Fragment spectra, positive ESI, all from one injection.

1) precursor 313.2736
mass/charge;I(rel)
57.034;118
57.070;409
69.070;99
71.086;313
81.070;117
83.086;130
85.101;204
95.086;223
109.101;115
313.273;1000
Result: Composition C19H37O3+; not identified further. Class: Glycerolipids. May be an in-source fragment. Confidence 1.00. Retention 7.6 min.
Annotated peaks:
57.034: C3H5O+
57.070: C4H9+
69.070: C5H9+
71.086: C5H11+
81.070: C6H9+
83.086: C6H11+
85.101: C6H13+
95.086: C7H11+
109.101: C8H13+
313.273: precursor

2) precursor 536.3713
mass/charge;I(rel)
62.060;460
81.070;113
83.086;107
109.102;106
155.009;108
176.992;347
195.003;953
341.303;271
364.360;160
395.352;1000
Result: lysophosphatidylethanolamine; LPE 22:1; C27H54NO7P; [M+H]+. The chain is known only by its carbons and double bonds. Retention 7.6 min.
Annotated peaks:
62.060: C2H8NO+
81.070: C6H9+
83.086: C6H11+
109.102: C8H13+
395.352: C25H47O3+

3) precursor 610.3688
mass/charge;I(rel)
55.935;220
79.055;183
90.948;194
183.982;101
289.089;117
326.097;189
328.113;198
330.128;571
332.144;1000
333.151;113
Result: No confident match or formula. Retention 7.5 min.

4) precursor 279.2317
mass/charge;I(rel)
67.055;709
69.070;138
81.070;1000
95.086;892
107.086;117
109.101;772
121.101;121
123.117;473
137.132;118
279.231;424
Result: Composition C18H31O2+; not identified further. Class: Fatty Acyls. Confidence 1.00. Retention 7.6 min.
Annotated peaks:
67.055: C5H7+
69.070: C5H9+
81.070: C6H9+
95.086: C7H11+
107.086: C8H11+
109.101: C8H13+
121.101: C9H13+
123.117: C9H15+
137.132: C10H17+
279.231: precursor

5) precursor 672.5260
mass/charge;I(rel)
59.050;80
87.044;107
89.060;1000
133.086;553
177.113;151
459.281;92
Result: Likely formula C34H70O11 ([M+NH4]+, ion C34H74NO11+). Confidence 0.91. Retention 7.6 min.
Annotated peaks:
59.050: C3H7O+
87.044: C4H7O2+
89.060: C4H9O2+
133.086: C6H13O3+
177.113: C8H17O4+
459.281: C20H43O11+
Chance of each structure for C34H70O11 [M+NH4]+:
CCCCCCCCCCCCCCOCCOCCOCCOCCOCCOCCOCCOCCOCCOCCO (0.28)
CCCCCCCCCCCCC(C)OCCOCCOCCOCCOCCOCCOCCOCCOCCOCCO (in silico) (0.05)
not listed (0.67)

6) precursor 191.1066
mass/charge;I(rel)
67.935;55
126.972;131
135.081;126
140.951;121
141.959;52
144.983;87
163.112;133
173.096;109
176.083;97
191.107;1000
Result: Composition C12H15O2+; not identified further. Confidence 0.97. Retention 7.6 min.
Annotated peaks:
135.081: C9H11O+ (loss of C3H4O)
163.112: C11H15O+ (loss of CO)
173.096: C12H13O+ (loss of H2O)
176.083: C11H12O2+•
191.107: precursor
Chance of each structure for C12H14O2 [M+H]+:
5-hydroxy-2,4,6-trimethyl-2,3-dihydroinden-1-one, Cc1cc2c(c(C)c1O)CC(C)C2=O (0.09)
CC=CC1=C(C)C(=O)C(C)=C(C)C1=O (in silico) (0.03)
not listed (0.88)

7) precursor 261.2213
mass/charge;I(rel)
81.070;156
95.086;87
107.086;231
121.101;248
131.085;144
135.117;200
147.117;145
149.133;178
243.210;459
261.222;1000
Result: Composition C18H29O+; not identified further. Confidence 1.00. Retention 7.5 min.
Annotated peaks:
81.070: C6H9+
95.086: C7H11+
107.086: C8H11+
121.101: C9H13+
131.085: C10H11+
135.117: C10H15+
147.117: C11H15+
149.133: C11H17+
243.210: C18H27+ (loss of H2O)
261.222: precursor

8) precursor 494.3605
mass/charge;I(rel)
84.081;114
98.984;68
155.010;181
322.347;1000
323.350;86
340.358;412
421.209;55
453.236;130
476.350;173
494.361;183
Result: [M+H]+ of C25H52NO6P. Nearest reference: LPE O-20:1; the fit is partial. Double-bond position and branching are not determined. Belongs to ether lysophosphatidylethanolamine. Retention 7.6 min.
Annotated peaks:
155.010: C3H8O5P+
322.347: C22H44N+
340.358: C22H46NO+
476.350: C25H51NO5P+ (loss of H2O)
494.361: precursor

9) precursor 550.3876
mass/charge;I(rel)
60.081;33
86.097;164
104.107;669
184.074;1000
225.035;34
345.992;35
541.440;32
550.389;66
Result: [M+H]+ of LPC 20:1, C28H56NO7P (rule-based lipid annotation). Retention 7.4 min.
Annotated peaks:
86.097: C5H12N+
104.107: C5H14NO+
184.074: C5H15NO4P+
550.389: precursor

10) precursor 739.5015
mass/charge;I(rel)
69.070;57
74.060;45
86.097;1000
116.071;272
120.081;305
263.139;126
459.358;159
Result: Likely formula C42H66N4O7 ([M+H]+, ion C42H67N4O7+). Class: Carboxylic acids and derivatives. Confidence 0.92. Retention 7.6 min.
Annotated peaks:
69.070: C5H9+
74.060: C3H8NO+
86.097: C5H12N+
116.071: C5H10NO2+
120.081: C8H10N+
263.139: C14H19N2O3+
459.358: C28H47N2O3+
Chance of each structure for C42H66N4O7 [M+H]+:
CCCCCC=CCC=CCCCCCCCC(=O)NC(C(=O)NC(C(=O)NC(Cc1ccccc1)C(=O)N1CCCC1C(=O)O)C(C)CC)C(C)O (in silico) (0.18)
not listed (0.82)

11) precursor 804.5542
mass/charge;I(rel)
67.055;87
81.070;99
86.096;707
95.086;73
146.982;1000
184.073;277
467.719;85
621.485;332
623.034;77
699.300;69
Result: Likely formula C44H80NO8P ([M+Na]+, ion C44H80NNaO8P+). Class: Glycerophospholipids. Confidence 0.90. Retention 7.5 min.
Annotated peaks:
67.055: C5H7+
81.070: C6H9+
86.096: C5H12N+
95.086: C7H11+
146.982: C2H5NaO4P+

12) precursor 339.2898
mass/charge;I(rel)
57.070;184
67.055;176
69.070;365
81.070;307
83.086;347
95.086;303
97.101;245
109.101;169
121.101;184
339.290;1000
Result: Likely formula C21H40O4 ([M+H-H2O]+, ion C21H39O3+). Class: Glycerolipids. Confidence 0.96. Retention 7.5 min.
Annotated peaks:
57.070: C4H9+
67.055: C5H7+
69.070: C5H9+
81.070: C6H9+
83.086: C6H11+
95.086: C7H11+
97.101: C7H13+
109.101: C8H13+
121.101: C9H13+
339.290: precursor

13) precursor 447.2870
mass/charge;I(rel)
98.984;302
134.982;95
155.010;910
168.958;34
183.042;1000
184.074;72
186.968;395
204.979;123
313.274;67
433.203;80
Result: No confident match or formula. Retention 7.6 min.

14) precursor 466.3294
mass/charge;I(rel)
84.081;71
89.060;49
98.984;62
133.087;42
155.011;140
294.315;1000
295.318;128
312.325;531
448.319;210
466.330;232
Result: Likely formula C23H48NO6P ([M+H]+, ion C23H49NO6P+). Class: Glycerophospholipids. Confidence 0.96. Retention 7.4 min.
Annotated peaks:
84.081: C5H10N+
98.984: H4O4P+
155.011: C3H8O5P+
294.315: C20H40N+
312.325: C20H42NO+
448.319: C23H47NO5P+ (loss of H2O)
466.330: precursor
Chance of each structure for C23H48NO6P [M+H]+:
CCCCCCCCC=CCCCCCCCCNCCOP(=O)(O)OCC(O)CO (in silico) (0.09)
not listed (0.91)

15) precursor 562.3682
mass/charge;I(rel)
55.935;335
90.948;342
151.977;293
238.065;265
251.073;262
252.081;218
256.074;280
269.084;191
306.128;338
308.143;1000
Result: Not annotated. Retention 7.6 min.

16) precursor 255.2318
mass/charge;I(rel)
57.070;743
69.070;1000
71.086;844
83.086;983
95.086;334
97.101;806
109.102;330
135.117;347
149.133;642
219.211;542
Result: Composition C16H31O2+; not identified further. Class: Fatty Acyls. Confidence 1.00. Retention 7.7 min.
Annotated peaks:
57.070: C4H9+
69.070: C5H9+
71.086: C5H11+
83.086: C6H11+
95.086: C7H11+
97.101: C7H13+
109.102: C8H13+
135.117: C10H15+
219.211: C16H27+ (loss of 2 H2O)

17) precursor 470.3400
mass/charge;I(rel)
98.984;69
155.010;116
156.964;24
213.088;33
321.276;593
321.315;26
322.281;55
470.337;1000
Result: No confident match or formula. Retention 7.5 min.

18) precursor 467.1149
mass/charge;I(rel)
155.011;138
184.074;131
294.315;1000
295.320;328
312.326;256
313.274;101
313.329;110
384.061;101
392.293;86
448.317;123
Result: No confident match or formula. Retention 7.5 min.

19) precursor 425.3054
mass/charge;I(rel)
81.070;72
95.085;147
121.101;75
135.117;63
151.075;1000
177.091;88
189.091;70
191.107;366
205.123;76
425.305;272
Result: Composition C28H41O3+; not identified further. Confidence 0.98. Retention 7.6 min.
Annotated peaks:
81.070: C6H9+
95.085: C7H11+
121.101: C9H13+
135.117: C10H15+
151.075: C9H11O2+
177.091: C11H13O2+
189.091: C12H13O2+
191.107: C12H15O2+
205.123: C13H17O2+
425.305: precursor

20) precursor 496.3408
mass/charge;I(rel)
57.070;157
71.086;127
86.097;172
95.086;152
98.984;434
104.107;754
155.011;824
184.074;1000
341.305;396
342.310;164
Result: LPC 16:0, C24H50NO7P, [M+H]+; lysophosphatidylcholine by its class-specific fragments. Branching and the place of the chain on the backbone are not determined. Retention 7.5 min.
Annotated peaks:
57.070: C4H9+
71.086: C5H11+
86.097: C5H12N+
95.086: C7H11+
98.984: H4O4P+
104.107: C5H14NO+
155.011: C3H8O5P+
184.074: C5H15NO4P+
341.305: C21H41O3+

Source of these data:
Organism: Mus musculus
Mass spectrometer: Q Exactive
Preparation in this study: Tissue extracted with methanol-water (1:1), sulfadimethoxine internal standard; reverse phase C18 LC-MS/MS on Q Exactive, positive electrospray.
Extract: methanol-water (1:1)
Method: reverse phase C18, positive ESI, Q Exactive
Project: ABX 3D Mouse Plates 1-16
